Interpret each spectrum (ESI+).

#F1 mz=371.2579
81.070 12% (C6H9+)
95.086 19% (C7H11+)
107.086 10% (C8H11+)
109.102 9% (C8H13+)
119.086 9% (C9H11+)
133.102 13% (C10H13+)
145.102 15% (C11H13+)
147.117 10% (C11H15+)
157.101 28% (C12H13+)
159.117 25% (C12H15+)
171.118 11% (C13H15+)
173.133 9% (C13H17+)
175.112 11% (C12H15O+)
183.117 20% (C14H15+)
185.132 9% (C14H17+)
197.133 18% (C15H17+)
211.148 18% (C16H19+)
225.164 9% (C17H21+)
335.237 22% (C24H31O+ loss of 2 H2O)
353.248 100% (C24H33O2+ loss of H2O)
354.253 12%
371.259 72% (precursor)
ID: The ion is C24H35O3+. Class: Steroids and steroid derivatives. Elutes at 236 s.

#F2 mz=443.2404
81.070 3% (C6H9+)
93.070 3% (C7H9+)
95.086 4% (C7H11+)
107.086 2% (C8H11+)
108.117 2%
109.102 4% (C8H13+)
111.902 2%
132.076 2%
133.101 3% (C10H13+)
140.069 3%
161.132 3%
168.102 2%
211.148 2% (C16H19+)
275.164 2% (C15H24NaO3+)
345.243 3% (C22H33O3+ loss of C2H3NaO3)
362.108 2%
403.246 11%
407.217 2%
422.897 2%
425.230 31% (C24H34NaO5+ loss of H2O)
426.232 6%
443.240 100% (precursor)
ID: Likely formula C24H36O6 ([M+Na]+, ion C24H36NaO6+). Elutes at 237 s.

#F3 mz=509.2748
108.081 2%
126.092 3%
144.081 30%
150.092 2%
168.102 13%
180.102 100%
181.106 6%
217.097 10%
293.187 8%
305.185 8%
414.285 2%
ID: No confident match or formula. Elutes at 233 s.

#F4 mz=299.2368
81.071 18% (C6H9+)
93.071 9% (C7H9+)
95.086 16% (C7H11+)
105.070 9% (C8H9+)
107.086 12% (C8H11+)
109.102 16% (C8H13+)
119.086 11% (C9H11+)
121.101 26% (C9H13+)
123.117 16% (C9H15+)
133.101 13% (C10H13+)
135.117 12% (C10H15+)
145.101 10% (C11H13+)
147.117 14% (C11H15+)
159.117 15% (C12H15+)
161.132 9% (C12H17+)
173.132 9% (C13H17+)
175.148 9% (C13H19+)
185.133 10% (C14H17+)
201.163 8%
241.195 15%
281.226 53% (C21H29+ loss of H2O)
299.236 100% (precursor)
ID: The ion is C21H31O+. Class: Steroids and steroid derivatives. Elutes at 237 s.

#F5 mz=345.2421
81.071 24% (C6H9+)
93.070 20% (C7H9+)
105.070 20% (C8H9+)
107.086 25% (C8H11+)
109.102 20% (C8H13+)
119.086 27% (C9H11+)
121.101 57% (C9H13+)
131.086 20% (C10H11+)
133.101 31% (C10H13+)
145.101 29% (C11H13+)
147.117 42% (C11H15+)
159.117 56% (C12H15+)
161.133 47% (C12H17+)
171.117 20% (C13H15+)
173.133 38% (C13H17+)
253.195 88% (C19H25+ loss of C3H8O3)
271.206 55% (C19H27O+ loss of C3H6O2)
281.225 33%
299.237 62% (C21H31O+ loss of CH2O2)
309.220 28%
327.232 100% (C22H31O2+ loss of H2O)
345.243 100% (precursor)
ID: The ion is C22H33O3+. Elutes at 236 s.
Chance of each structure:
  Dinorhyocholic acid, CC(C(=O)O)C1CCC2C3C(O)C(O)C4CC(O)CCC4(C)C3CCC12C as [M+H-2H2O]+, p=17%
  CC1C(=O)OC2CC3C4CCC5CC6OC6CC5(C)C4CCC3(C)C21 as [M+H]+, p=9%
  CC1C(=O)OC2CC3C4CCC5CC(O)C(O)CC5(C)C4CCC3(C)C21 as [M+H-H2O]+, p=7%
  CC(C(=O)O)C1CCC2C3CC(=O)C45CC4CCC5(C)C3CCC12C as [M+H]+, p=4%
  CC1C(=O)OC2CC3C4CCC5CC(=O)CCC5(C)C4CCC3(C)C21 as [M+H]+, p=4%
  not listed, p=59%

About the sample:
Species: Rattus norvegicus
Mass spectrometer: Q Exactive
Study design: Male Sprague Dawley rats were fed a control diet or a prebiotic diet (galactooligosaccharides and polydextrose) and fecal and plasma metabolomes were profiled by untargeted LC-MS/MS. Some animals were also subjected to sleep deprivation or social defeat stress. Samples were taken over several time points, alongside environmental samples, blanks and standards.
Time: time point 3
Method: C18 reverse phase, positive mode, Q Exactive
Treatment: control diet
Extract: methanol-water methanol-water (1:1)
Latitude and longitude as deposited: 42.06 N, 87.67 W
Sleep: sleep deprivation
Strain: Sprague Dawley
Material: feces
Title: ONR Primary - Stool and Plasma
Keywords: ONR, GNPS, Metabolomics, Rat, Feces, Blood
